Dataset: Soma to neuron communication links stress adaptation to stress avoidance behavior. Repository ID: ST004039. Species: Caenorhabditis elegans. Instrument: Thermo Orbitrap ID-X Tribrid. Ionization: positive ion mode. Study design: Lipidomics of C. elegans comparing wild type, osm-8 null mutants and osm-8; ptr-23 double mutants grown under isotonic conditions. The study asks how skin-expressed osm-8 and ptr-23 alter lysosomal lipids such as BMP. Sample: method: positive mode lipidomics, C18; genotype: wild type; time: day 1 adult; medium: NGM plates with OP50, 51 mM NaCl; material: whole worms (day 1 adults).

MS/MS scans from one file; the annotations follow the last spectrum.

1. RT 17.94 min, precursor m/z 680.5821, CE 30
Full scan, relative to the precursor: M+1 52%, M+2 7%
mz: 81.070 | ab: 15 | annotation: C6H9+
mz: 83.085 | ab: 14 | annotation: C6H11+
mz: 85.065 | ab: 34 | annotation: C5H9O+
mz: 88.112 | ab: 10
mz: 95.085 | ab: 19 | annotation: C7H11+
mz: 97.101 | ab: 10 | annotation: C7H13+
mz: 109.101 | ab: 13 | annotation: C8H13+
mz: 121.101 | ab: 14 | annotation: C9H13+
mz: 123.117 | ab: 8 | annotation: C9H15+
mz: 135.117 | ab: 16 | annotation: C10H15+
mz: 149.132 | ab: 7 | annotation: C11H17+
mz: 237.221 | ab: 12 | annotation: C16H29O+
mz: 381.300 | ab: 20 | annotation: C23H41O4+
mz: 395.315 | ab: 100 | annotation: C24H43O4+
mz: 396.319 | ab: 7
mz: 409.331 | ab: 96 | annotation: C25H45O4+
mz: 410.335 | ab: 7
mz: 423.346 | ab: 22 | annotation: C26H47O4+
mz: 495.266 | ab: 6
mz: 551.328 | ab: 6
mz: 561.487 | ab: 80 | annotation: C36H65O4+ loss of C5H13NO2
mz: 562.491 | ab: 7
2. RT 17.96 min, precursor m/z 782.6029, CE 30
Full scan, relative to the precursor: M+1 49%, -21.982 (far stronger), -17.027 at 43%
mz: 88.112 | ab: 18 | annotation: C5H14N+
mz: 120.966 | ab: 45
mz: 157.850 | ab: 15
mz: 164.008 | ab: 71 | annotation: C2H8NNaO4P+
mz: 184.073 | ab: 29
mz: 291.187 | ab: 13
mz: 619.604 | ab: 47
mz: 641.579 | ab: 16
mz: 739.560 | ab: 100 | annotation: C41H81NaO7P+ loss of C2H5N
mz: 782.600 | ab: 39 | annotation: precursor
3. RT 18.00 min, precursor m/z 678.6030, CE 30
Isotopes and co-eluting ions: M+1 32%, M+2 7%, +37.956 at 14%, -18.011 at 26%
mz: 79.095 | ab: 12
mz: 83.085 | ab: 15 | annotation: C6H11+
mz: 95.085 | ab: 23 | annotation: C7H11+
mz: 97.101 | ab: 15 | annotation: C7H13+
mz: 109.101 | ab: 18 | annotation: C8H13+
mz: 123.117 | ab: 14 | annotation: C9H15+
mz: 257.817 | ab: 16
mz: 291.272 | ab: 15
mz: 353.305 | ab: 83 | annotation: C22H41O3+
mz: 365.305 | ab: 100 | annotation: C23H41O3+
mz: 366.310 | ab: 15
mz: 472.713 | ab: 11
mz: 643.562 | ab: 34
4. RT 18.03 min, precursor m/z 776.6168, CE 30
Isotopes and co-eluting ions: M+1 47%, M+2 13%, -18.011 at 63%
mz: 88.112 | ab: 9 | annotation: C5H14N+
mz: 89.060 | ab: 6
mz: 95.085 | ab: 12 | annotation: C7H11+
mz: 109.101 | ab: 9 | annotation: C8H13+
mz: 123.117 | ab: 7 | annotation: C9H15+
mz: 184.074 | ab: 14 | annotation: C5H15NO4P+
mz: 275.111 | ab: 5
mz: 325.991 | ab: 5
mz: 362.782 | ab: 6
mz: 386.235 | ab: 5
mz: 472.005 | ab: 5
mz: 635.598 | ab: 100 | annotation: C41H79O4+ loss of C2H8NO4P
mz: 758.589 | ab: 9
5. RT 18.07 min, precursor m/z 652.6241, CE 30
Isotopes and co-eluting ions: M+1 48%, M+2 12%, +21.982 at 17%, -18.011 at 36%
mz: 238.253 | ab: 25 | annotation: C16H32N+
mz: 250.253 | ab: 100 | annotation: C17H32N+
mz: 268.263 | ab: 13 | annotation: C17H34NO+
mz: 604.605 | ab: 5
mz: 616.603 | ab: 12 | annotation: C41H78NO2+ loss of 2 H2O
mz: 634.618 | ab: 4

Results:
1 (680.5821): The ion is C41H78NO6+. Likely class: Glycerolipids.
2 (782.6029): The ion is C43H86NNaO7P+. Likely class: Glycerophospholipids.
3 (678.6030): Level 3: DG 19:1_20:2 | C42H76O5 | [M+NH4]+.
4 (776.6168): The ion is C43H87NO8P+. Likely class: Glycerophospholipids.
5 (652.6241): The ion is C41H82NO4+.
